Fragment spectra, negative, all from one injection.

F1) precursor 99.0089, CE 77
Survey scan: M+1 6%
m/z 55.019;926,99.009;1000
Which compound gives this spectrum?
Ion C4H3O3-, likely [M-H]- of C4H4O3; structure open. RT 721 s.
Annotated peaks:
  99.009: C4H3O3- (precursor)
  55.019: C3H3O- (CO2 lost)
Candidates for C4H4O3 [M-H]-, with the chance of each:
  Succinic anhydride, O=C1CCC(=O)O1 (0.46)
  2-hydroxybuta-2,3-dienoic acid, C=C=C(O)C(=O)O (0.05)
  something else (0.49)

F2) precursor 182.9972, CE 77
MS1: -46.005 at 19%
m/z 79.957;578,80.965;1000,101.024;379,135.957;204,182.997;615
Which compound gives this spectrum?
Composition C4H7O6S-; not identified further. RT 748 s.
Annotated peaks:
  182.997: C4H7O6S- (precursor)
  101.024: C4H5O3- (H2O3S lost)
  80.965: HO3S-

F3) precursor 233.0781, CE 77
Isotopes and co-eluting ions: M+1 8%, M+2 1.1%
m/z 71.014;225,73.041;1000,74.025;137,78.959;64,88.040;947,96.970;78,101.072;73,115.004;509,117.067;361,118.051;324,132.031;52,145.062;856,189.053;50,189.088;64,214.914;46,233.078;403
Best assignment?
Composition C8H13N2O6-; not identified further. RT 746 s.
Annotated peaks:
  233.078: C8H13N2O6- (precursor)
  189.088: C7H13N2O4- (CO2 lost)
  189.053: C6H9N2O5- (C2H4O lost)
  145.062: C5H9N2O3- (C3H4O3 lost)
  132.031: C4H6NO4-
  118.051: C4H8NO3-
  117.067: C4H9N2O2-
  115.004: C4H3O4-
  101.072: C4H9N2O-
  88.040: C3H6NO2-
  74.025: C2H4NO2-
  73.041: C2H5N2O-
  71.014: C3H3O2-

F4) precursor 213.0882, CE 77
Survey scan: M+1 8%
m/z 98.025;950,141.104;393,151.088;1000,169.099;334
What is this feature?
Ion C9H13N2O4-, likely [M-H]- of C9H14N2O4; structure open. RT 751 s.
Annotated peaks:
  151.088: C8H11N2O- (CH2O3 lost)
  141.104: C7H13N2O- (C2O3 lost)
  98.025: C4H4NO2-
Candidates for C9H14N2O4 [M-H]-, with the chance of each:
  5-amino-2-(2,5-dioxopyrrolidin-1-yl)pentanoic acid, NCCCC(C(=O)O)N1C(=O)CCC1=O (0.29)
  4-oxo-4-[(2-oxopiperidin-3-yl)amino]butanoic acid, O=C(O)CCC(=O)NC1CCCNC1=O (0.16)
  5-amino-2-[[(E)-4-oxobut-2-enoyl]amino]pentanoic acid, NCCCC(NC(=O)C=CC=O)C(=O)O (0.05)
  something else (0.50)

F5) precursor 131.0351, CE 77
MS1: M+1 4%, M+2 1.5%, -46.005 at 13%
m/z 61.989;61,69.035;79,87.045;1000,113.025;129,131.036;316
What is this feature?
Composition C5H7O4-; not identified further. RT 729 s.
Annotated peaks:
  131.036: C5H7O4- (precursor)
  113.025: C5H5O3- (H2O lost)
  87.045: C4H7O2- (CO2 lost)
  69.035: C4H5O- (CH2O3 lost)

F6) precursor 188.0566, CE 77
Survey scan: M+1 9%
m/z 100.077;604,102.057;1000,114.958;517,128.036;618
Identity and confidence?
Composition C7H10NO5-; not identified further. RT 708 s.
Annotated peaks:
  128.036: C5H6NO3- (C2H4O2 lost)
  102.057: C4H8NO2- (C3H2O3 lost)
  100.077: C5H10NO- (C2O4 lost)

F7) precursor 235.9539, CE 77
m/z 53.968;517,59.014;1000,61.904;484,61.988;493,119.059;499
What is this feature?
No confident match or formula. RT 778 s.

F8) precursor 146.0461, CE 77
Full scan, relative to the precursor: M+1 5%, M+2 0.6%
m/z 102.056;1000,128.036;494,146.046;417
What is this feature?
Best structure, with high confidence: glutamic acid, NC(CCC(=O)O)C(=O)O (C5H9NO4, [M-H]-). RT 691 s.
Annotated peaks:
  146.046: C5H8NO4- (precursor)
  128.036: C5H6NO3- (H2O lost)
  102.056: C4H8NO2- (CO2 lost)
Candidates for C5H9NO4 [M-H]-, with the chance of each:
  glutamic acid, NC(CCC(=O)O)C(=O)O (0.96)
  something else (0.04)

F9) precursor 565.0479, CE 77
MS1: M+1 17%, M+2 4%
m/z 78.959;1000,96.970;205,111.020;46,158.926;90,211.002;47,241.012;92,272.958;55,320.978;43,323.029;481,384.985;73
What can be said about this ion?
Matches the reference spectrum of Uridine diphosphate glucose. Formula C15H24N2O17P2, ion [M-H]-, structure O=c1ccn(C2OC(COP(=O)(O)OP(=O)(O)OC3OC(CO)C(O)C(O)C3O)C(O)C2O)c(=O)[nH]1. A positional isomer or stereoisomer could give the same spectrum. RT 762 s.
Annotated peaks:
  384.985: C9H11N2O11P2-
  323.029: C9H12N2O9P-
  241.012: C6H10O8P-
  211.002: C5H8O7P-
  111.020: C4H3N2O2-
  96.970: H2O4P-
  78.959: O3P-

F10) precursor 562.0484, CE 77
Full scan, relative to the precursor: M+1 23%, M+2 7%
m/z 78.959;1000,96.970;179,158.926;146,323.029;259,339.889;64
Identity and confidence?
Ion C15H22N3O16P2-, likely [M-H]- of C15H23N3O16P2; structure open. Class: Pyrimidine nucleotides. RT 741 s.
Annotated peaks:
  323.029: C9H12N2O9P-
  96.970: H2O4P-
  78.959: O3P-
Candidates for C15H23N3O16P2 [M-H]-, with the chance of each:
  UDP-4-deoxy-4-formamido-arabinopyranose, O=CNC1COC(OP(=O)(O)OP(=O)(O)OCC2OC(n3ccc(=O)[nH]c3=O)C(O)C2O)C(O)C1O (0.15)
  something else (0.85)

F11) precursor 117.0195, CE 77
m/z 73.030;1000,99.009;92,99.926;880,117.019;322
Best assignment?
Composition C4H5O4-; not identified further. RT 781 s.
Annotated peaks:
  117.019: C4H5O4- (precursor)
  99.009: C4H3O3- (H2O lost)
  73.030: C3H5O2- (CO2 lost)

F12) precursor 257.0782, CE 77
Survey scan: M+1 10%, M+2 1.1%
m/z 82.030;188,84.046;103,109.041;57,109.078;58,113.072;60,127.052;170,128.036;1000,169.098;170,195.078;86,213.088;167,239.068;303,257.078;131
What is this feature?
Composition C10H13N2O6-; not identified further. RT 704 s.
Annotated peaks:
  257.078: C10H13N2O6- (precursor)
  239.068: C10H11N2O5- (H2O lost)
  213.088: C9H13N2O4- (CO2 lost)
  195.078: C9H11N2O3- (CH2O3 lost)
  169.098: C8H13N2O2- (C2O4 lost)
  128.036: C5H6NO3-
  127.052: C5H7N2O2-
  113.072: C5H9N2O-
  109.078: C6H9N2-
  109.041: C5H5N2O-
  84.046: C4H6NO-
  82.030: C4H4NO-

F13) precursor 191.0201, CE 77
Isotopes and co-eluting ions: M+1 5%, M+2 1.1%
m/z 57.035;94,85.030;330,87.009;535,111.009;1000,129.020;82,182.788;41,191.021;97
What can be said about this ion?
Level 2: Citric acid | C6H8O7 | [M-H]- | O=C(O)CC(O)(CC(=O)O)C(=O)O. RT 758 s.
Annotated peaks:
  191.021: C6H7O7- (precursor)
  129.020: C5H5O4- (CH2O3 lost)
  111.009: C5H3O3- (CH4O4 lost)
  87.009: C3H3O3-
  85.030: C4H5O2-
  57.035: C3H5O-

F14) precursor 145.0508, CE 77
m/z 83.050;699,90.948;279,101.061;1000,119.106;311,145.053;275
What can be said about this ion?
Composition C6H9O4-; not identified further. RT 715 s.
Annotated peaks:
  101.061: C5H9O2- (CO2 lost)
  83.050: C5H7O- (CH2O3 lost)

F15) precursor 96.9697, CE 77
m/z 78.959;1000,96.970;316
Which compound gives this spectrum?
Composition H2O4P-; not identified further. May be an in-source fragment. RT 744 s.
Annotated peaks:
  96.970: H2O4P- (precursor)
  78.959: O3P- (H2O lost)

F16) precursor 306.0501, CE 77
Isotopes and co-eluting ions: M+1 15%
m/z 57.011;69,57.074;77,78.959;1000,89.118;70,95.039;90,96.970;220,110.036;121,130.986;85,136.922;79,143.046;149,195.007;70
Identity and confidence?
Best structure, with high confidence: 2'-deoxycytidine 5'-monophosphate, Nc1ccn(C2CC(O)C(COP(=O)(O)O)O2)c(=O)n1 (C9H14N3O7P, [M-H]-). Class: Pyrimidine nucleotides. RT 730 s.
Annotated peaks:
  195.007: C5H8O6P- (piece *C1CC(O)C(COP(=O)(O)O)O1)
  143.046: C5H7N2O3-
  110.036: C4H4N3O- (piece *n1ccc(N)nc1=O)
  96.970: H2O4P- dihydrogen phosphate
  78.959: O3P- metaphosphate
Candidates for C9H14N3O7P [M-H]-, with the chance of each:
  2'-deoxycytidine 5'-monophosphate, Nc1ccn(C2CC(O)C(COP(=O)(O)O)O2)c(=O)n1 (0.90)
  something else (0.10)

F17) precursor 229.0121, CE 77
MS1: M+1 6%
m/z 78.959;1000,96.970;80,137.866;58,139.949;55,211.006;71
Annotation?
Ion C5H10O8P-, likely [M-H]- of C5H11O8P; structure open. RT 723 s.
Annotated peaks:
  96.970: H2O4P-
  78.959: O3P-
Candidates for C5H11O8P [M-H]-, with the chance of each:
  Ribulose 5-phosphate, O=C(CO)C(O)C(O)COP(=O)(O)O (0.16)
  Ribose 5-phosphate, O=P(O)(O)OCC1OC(O)C(O)C1O (0.08)
  ribose 1-phosphate, O=P(O)(O)OC1OC(CO)C(O)C1O (0.05)
  something else (0.71)

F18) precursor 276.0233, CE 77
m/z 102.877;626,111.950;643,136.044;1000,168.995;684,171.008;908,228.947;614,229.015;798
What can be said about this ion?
No annotation. RT 722 s.

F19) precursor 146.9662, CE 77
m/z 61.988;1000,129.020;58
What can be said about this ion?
No confident match or formula. RT 774 s.

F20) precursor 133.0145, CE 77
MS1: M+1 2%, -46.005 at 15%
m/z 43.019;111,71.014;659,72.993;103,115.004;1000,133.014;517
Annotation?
Composition C4H5O5-; not identified further. RT 759 s.
Annotated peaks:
  133.014: C4H5O5- (precursor)
  115.004: C4H3O4- (H2O lost)
  72.993: C2HO3- (C2H4O2 lost)
  71.014: C3H3O2- (CH2O3 lost)
  43.019: C2H3O- (C2H2O4 lost)

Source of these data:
Organism or sample type: Escherichia coli
Mass spectrometer: Thermo Orbitrap Exploris 240
Sample metadata: strain: clinical isolate; dose: 4x MIC; time: 4 h; material: bacterial cell pellet
Project: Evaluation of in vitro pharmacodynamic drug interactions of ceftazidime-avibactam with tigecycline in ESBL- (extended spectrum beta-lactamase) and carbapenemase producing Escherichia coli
